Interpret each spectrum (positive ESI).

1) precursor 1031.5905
STRONG (> 30 %): 498.288 480.279 462.268 [C26H40NO4S+] | MEDIUM (5–30 %): 1031.591 [C52H91N2O14S2+ precursor] 516.299 499.292 481.282 464.269 [C22H42NO7S+] 463.272 337.253 | WEAK (≤ 5 %): 517.303 482.280 338.256
Result: The ion is C52H91N2O14S2+. Class: Steroids and steroid derivatives. tR 275 s.

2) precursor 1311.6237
STRONG (> 30 %): 439.358 [C30H47O2+] 421.347 [C30H45O+] 205.071 [C8H13O6+] | MEDIUM (5–30 %): 633.402 615.389 597.378 458.370 457.369 [C30H49O3+] 440.360 422.352 381.318 [C27H41O+] 337.112 [C13H21O10+] 319.102 [C13H19O9+] 301.092 [C13H17O8+] 283.080 247.081 [C10H15O7+] 241.071 [C11H13O6+] 206.075 203.182 187.061 [C8H11O5+] 177.040 [C6H9O6+] 169.049 [C8H9O4+] 163.061 [C6H11O5+] 159.029 [C6H7O5+] 145.051 [C6H9O4+] 141.019 [C6H5O4+] 127.040 [C6H7O3+] 109.029 [C6H5O2+]
Result: The ion is C61H99O30+. Class: Organooxygen compounds. tR 252 s.

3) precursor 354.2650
STRONG (> 30 %): 354.266 [C20H36NO4+ precursor] 151.147 95.086 [C7H11+] 85.029 [C4H5O2+] | MEDIUM (5–30 %): 295.192 [C17H27O4+ (loss of C3H9N)] 175.148 [C13H19+] 149.132 144.103 [C7H14NO2+] 123.081 [C8H11O+] 119.087 109.102 [C8H13+] 107.087 [C8H11+] 105.070 [C8H9+] 93.069 81.070 [C6H9+] | WEAK (≤ 5 %): 213.095 193.159 152.149 147.116 126.017 123.118 86.033
Result: Level 3: CAR 13:2 | C20H35NO4 | [M+H]+. tR 310 s.

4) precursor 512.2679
STRONG (> 30 %): 333.222 [C24H29O+] 209.133 [C16H17+] | MEDIUM (5–30 %): 477.250 476.247 [C26H38NO5S+ (loss of 2 H2O)] 458.236 352.235 351.232 [C24H31O2+] 334.225 315.212 293.190 227.143 [C16H19O+] 210.136 199.149 [C15H19+] 126.023 [C2H8NO3S+] | WEAK (≤ 5 %): 275.179 223.149 [C17H19+] 215.144 [C15H19O+] 211.146 208.064 [C7H14NO4S+] 197.133 [C15H17+] 183.117 [C14H15+] 157.101 [C12H13+] 119.086 [C9H11+]
Result: Level 3: related to the [M+H-H2O]+ ion of Taurocholic acid, CC(CCC(=O)NCCS(=O)(=O)O)C1CCC2C3C(O)CC4CC(O)CCC4(C)C3CC(O)C12C, with +O -H2 (+13.9793 Da). Ion formula C26H42NO7S+. The scaffold is a hypothesis. tR 241 s.

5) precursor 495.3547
STRONG (> 30 %): 495.355 [C26H47N4O5+ precursor] 478.347 477.344 [C26H45N4O4+ (loss of H2O)] 241.131 [C10H17N4O3+] 170.093 [C7H12N3O2+] | MEDIUM (5–30 %): 479.354 433.352 242.134 224.104 [C10H14N3O3+] 197.141 [C9H17N4O+] 180.114 [C9H14N3O+] 153.066 [C7H9N2O2+] 150.102 [C8H12N3+] 126.103 [C6H12N3+] 109.076 [C6H9N2+] | WEAK (≤ 5 %): 266.248 206.091 194.093 [C9H12N3O2+] 171.097 168.113 148.003 124.088 [C6H10N3+]
Result: Likely formula C26H46N4O5 ([M+H]+, ion C26H47N4O5+). tR 293 s.
Ranked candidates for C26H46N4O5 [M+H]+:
6% CCCCCCCCCCCCCC(O)CC(=O)NCCC(=O)NC(Cc1cncn1C)C(=O)O (in silico)
4% Cn1cncc1CC(NC(=O)CCNC(=O)CCCCCCCCCCCCCCCO)C(=O)O (in silico)
90% other

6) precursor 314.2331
STRONG (> 30 %): 85.029 [C4H5O2+] | MEDIUM (5–30 %): 314.237 [C17H32NO4+ precursor] 300.110 288.139 287.141 269.129 256.098 255.159 [C14H23O4+ (loss of C3H9N)] 253.141 243.114 241.136 231.115 228.107 227.121 215.120 214.088 213.103 191.082 188.105 174.092 171.140 160.076 [C10H10NO+] 153.127 [C10H17O+] 149.061 [C9H9O2+] 148.075 [C9H10NO+] 144.102 [C7H14NO2+] 144.081 [C10H10N+] 136.077
Result: Fragments are those of a acylcarnitine. Mass fits CAR 10:1, C17H31NO4, as [M+H]+. tR 284 s.

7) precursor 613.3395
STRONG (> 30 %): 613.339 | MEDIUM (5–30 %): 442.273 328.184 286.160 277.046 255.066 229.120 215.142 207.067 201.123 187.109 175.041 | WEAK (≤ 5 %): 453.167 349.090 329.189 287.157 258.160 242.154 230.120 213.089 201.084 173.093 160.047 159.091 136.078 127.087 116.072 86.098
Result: Unknown. tR 213 s.

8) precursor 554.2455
STRONG (> 30 %): 554.246 [C26H30F2N9O3+ precursor] | MEDIUM (5–30 %): 536.236 [C26H28F2N9O2+ (loss of H2O)] | WEAK (≤ 5 %): 538.236 537.240 519.228 518.225 [C26H26F2N9O+ (loss of 2 H2O)] 501.221 500.216 [C26H24F2N9+ (loss of 3 H2O)]
Result: Precursor ion composition C26H30F2N9O3+; no structure assigned. tR 275 s.

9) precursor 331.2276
STRONG (> 30 %): 127.113 [C8H15O+] 109.102 [C8H13+] | MEDIUM (5–30 %): 331.231 [C21H31O3+ precursor] 313.216 [C21H29O2+ (loss of H2O)] 295.207 [C21H27O+ (loss of 2 H2O)] 283.204 271.203 255.115 254.196 253.196 [C19H25+ (loss of C2H6O3)] 243.112 241.096 215.118 205.097 191.083 188.071 187.089 175.111 174.090 163.087 161.095 160.074 159.118 [C12H15+] 144.102 136.074 119.087 [C9H11+] 93.070 [C7H9+] 83.088
Result: The ion is C21H31O3+. tR 235 s.
Ranked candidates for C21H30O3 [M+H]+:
32% 16,17-Epoxypregnenolone, CC(=O)C12OC1CC1C3CC=C4CC(O)CCC4(C)C3CCC12C
16% COC1=C(C)C(=O)C2(C)C(=C(C)C=C(C)C2C(C)=CCC(C)C)O1
16% CC(=O)C12OC1CC1C3CCC4=CC(O)CCC4(C)C3CCC12C
36% other

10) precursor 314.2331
STRONG (> 30 %): 255.113 85.029 [C4H5O2+] | MEDIUM (5–30 %): 314.233 [C17H32NO4+ precursor] 269.129 256.116 255.159 [C14H23O4+ (loss of C3H9N)] 243.115 240.090 228.123 227.120 215.117 212.096 199.086 171.140 153.128 [C10H17O+] 152.069 144.102 [C7H14NO2+] 105.035 [C7H5O+] | WEAK (≤ 5 %): 288.142 253.135 226.109 211.088 172.078 161.073 157.049 [C7H9O4+] 150.055 [C8H8NO2+] 149.062 85.065 [C5H9O+]
Result: CAR 10:1, C17H31NO4, [M+H]+; acylcarnitine by its class-specific fragments. The chain is known only by its carbons and double bonds. tR 280 s.

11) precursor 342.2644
STRONG (> 30 %): 342.264 [C19H36NO4+ precursor] 85.029 [C4H5O2+] | MEDIUM (5–30 %): 283.191 [C16H27O4+ (loss of C3H9N)] 199.169 [C12H23O2+] 181.159 [C12H21O+] 157.050 [C7H9O4+] 144.103 [C7H14NO2+] | WEAK (≤ 5 %): 284.194 163.149 86.033
Result: Fragments are those of a acylcarnitine. Mass fits CAR 12:1, C19H35NO4, as [M+H]+. tR 316 s.

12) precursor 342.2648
STRONG (> 30 %): 342.263 [C19H36NO4+ precursor] 85.029 [C4H5O2+] | MEDIUM (5–30 %): 322.236 283.190 [C16H27O4+ (loss of C3H9N)] 241.196 [C18H25+] 239.150 181.159 [C12H21O+] 177.007 171.117 [C13H15+] 163.150 161.132 [C12H17+] 158.997 145.103 144.102 [C7H14NO2+] 121.101 [C9H13+] 116.988 98.975
Result: Fragments are those of a acylcarnitine. Mass fits CAR 12:1, C19H35NO4, as [M+H]+. tR 311 s.

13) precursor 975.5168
STRONG (> 30 %): 464.284 457.367 [C30H49O3+] 440.360 439.358 [C30H47O2+] 421.350 [C30H45O+] 163.061 [C6H11O5+] | MEDIUM (5–30 %): 615.386 504.276 486.268 466.278 465.290 458.371 422.349 381.315 [C27H41O+] 321.082 [C12H17O10+] 263.201 [C17H27O2+] 247.081 [C10H15O7+] 215.177 203.179 [C15H23+] 189.163 [C14H21+] 187.061 [C8H11O5+] 177.042 169.052 159.030 [C6H7O5+] 145.051 141.019 [C6H5O4+] 127.040 [C6H7O3+] 91.040 [C3H7O3+]
Result: Likely formula C48H78O20 ([M+H]+, ion C48H79O20+). tR 266 s.

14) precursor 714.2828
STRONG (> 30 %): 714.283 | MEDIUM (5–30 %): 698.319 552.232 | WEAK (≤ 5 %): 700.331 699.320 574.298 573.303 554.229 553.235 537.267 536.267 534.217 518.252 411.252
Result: No annotation. tR 256 s.

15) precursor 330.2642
STRONG (> 30 %): 330.264 [C18H36NO4+ precursor] 85.029 [C4H5O2+] | MEDIUM (5–30 %): 271.191 [C15H27O4+ (loss of C3H9N)] 169.161 151.149 [C11H19+] 149.060 [C9H9O2+] 144.103 [C7H14NO2+] 95.086 [C7H11+] | WEAK (≤ 5 %): 299.114 129.077 109.029 105.035 86.033 85.101 [C6H13+]
Result: Level 3: CAR 11:0 | C18H35NO4 | [M+H]+. tR 308 s.

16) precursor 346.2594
STRONG (> 30 %): 346.258 [C18H36NO5+ precursor] 144.102 [C7H14NO2+] 85.029 [C4H5O2+] | MEDIUM (5–30 %): 255.115 204.124 [C9H18NO4+] 145.051 [C6H9O4+] 143.144 [C9H19O+] 86.032 83.086 [C6H11+] 69.071 [C5H9+] | WEAK (≤ 5 %): 145.105 144.146
Result: CAR 11:0;O, C18H35NO5, [M+H]+; acylcarnitine by its class-specific fragments. tR 267 s.

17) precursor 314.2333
STRONG (> 30 %): 85.029 [C4H5O2+] | MEDIUM (5–30 %): 314.231 [C17H32NO4+ precursor] 255.159 [C14H23O4+ (loss of C3H9N)] 227.115 171.140 157.050 [C7H9O4+] 153.126 149.060 [C9H9O2+] 144.101 123.117 [C9H15+] | WEAK (≤ 5 %): 256.162 255.113 241.101 169.125 135.118 105.035 [C7H5O+] 86.034 83.086
Result: Fragments are those of a acylcarnitine. Mass fits CAR 10:1, C17H31NO4, as [M+H]+. tR 277 s.

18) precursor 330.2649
STRONG (> 30 %): 85.029 [C4H5O2+] | MEDIUM (5–30 %): 330.265 [C18H36NO4+ precursor] 271.191 [C15H27O4+ (loss of C3H9N)] 169.159 [C11H21O+] 144.103 [C7H14NO2+] | WEAK (≤ 5 %): 269.130 86.033
Result: Fragments are those of a acylcarnitine. Mass fits CAR 11:0, C18H35NO4, as [M+H]+. tR 313 s.

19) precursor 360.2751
STRONG (> 30 %): 360.274 [C19H38NO5+ precursor] 85.029 [C4H5O2+] | MEDIUM (5–30 %): 283.190 [C16H27O4+ (loss of C3H11NO)] 181.158 163.150 145.050 [C6H9O4+] 144.102 [C7H14NO2+] | WEAK (≤ 5 %): 204.122 95.086
Result: CAR 12:0;O, C19H37NO5, [M+H]+; acylcarnitine by its class-specific fragments. tR 300 s.

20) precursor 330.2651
STRONG (> 30 %): 330.265 [C18H36NO4+ precursor] 268.120 238.111 85.029 [C4H5O2+] | MEDIUM (5–30 %): 298.132 271.191 [C15H27O4+ (loss of C3H9N)] 269.126 259.116 255.114 245.119 241.099 227.117 215.108 212.096 209.105 208.100 169.160 144.103 [C7H14NO2+] 127.040 [C6H7O3+] 109.029 [C6H5O2+] | WEAK (≤ 5 %): 272.195 232.107 224.104 214.107 213.102 211.096 202.101 86.032
Result: Lipid: CAR 11:0 (C18H35NO4, [M+H]+). tR 310 s.

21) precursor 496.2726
STRONG (> 30 %): 478.262 [C26H40NO5S+ (loss of H2O)] 460.251 [C26H38NO4S+ (loss of 2 H2O)] 353.247 [C24H33O2+] 335.238 [C24H31O+] 177.128 [C12H17O+] 126.023 [C2H8NO3S+] | MEDIUM (5–30 %): 479.265 354.252 336.241 317.227 [C24H29+] 229.160 [C16H21O+] 227.143 [C16H19O+] 217.159 [C15H21O+] 215.143 [C15H19O+] 211.150 [C16H19+] 208.065 [C7H14NO4S+] 189.128 [C13H17O+] 175.112 [C12H15O+] 173.134 [C13H17+] 171.118 [C13H15+] 163.112 [C11H15O+] 159.118 [C12H15+] 157.101 [C12H13+] 149.097 [C10H13O+] 147.117 [C11H15+] 145.101 [C11H13+] 123.081 [C8H11O+] 97.066 [C6H9O+]
Result: Likely formula C26H41NO6S ([M+H]+, ion C26H42NO6S+). Class: Steroids and steroid derivatives. tR 264 s.
Ranked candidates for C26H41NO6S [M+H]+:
12% CC(CCC(=O)NCCS(=O)(=O)O)C1CCC2C3CCC4CC(=O)CCC4(C)C3=CC(O)C12C (in silico)
4% CC(CCC(=O)NCCS(=O)(=O)O)C1CCC2C3CC(O)C4=CC(=O)CCC4(C)C3CCC12C (in silico)
84% other

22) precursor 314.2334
STRONG (> 30 %): 85.029 [C4H5O2+] | MEDIUM (5–30 %): 314.232 [C17H32NO4+ precursor] 287.141 269.131 255.159 [C14H23O4+ (loss of C3H9N)] 255.114 228.121 227.118 171.139 [C10H19O2+] 153.127 [C10H17O+] 144.103 [C7H14NO2+] 86.033 | WEAK (≤ 5 %): 300.110 243.111 240.090 212.095 187.087 154.133 149.060 135.117
Result: CAR 10:1, C17H31NO4, [M+H]+; acylcarnitine by its class-specific fragments. tR 282 s.

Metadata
Organism: Acinonyx jubatus
Mass spectrometer: maXis
Sample metadata: material: feces; method: C18 UHPLC, maXis Q-TOF, positive mode; treatment: beef-only diet; extract: 50% methanol
Study: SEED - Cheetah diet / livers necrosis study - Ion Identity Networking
Tags: cheetah, liver, diet, food, fecal
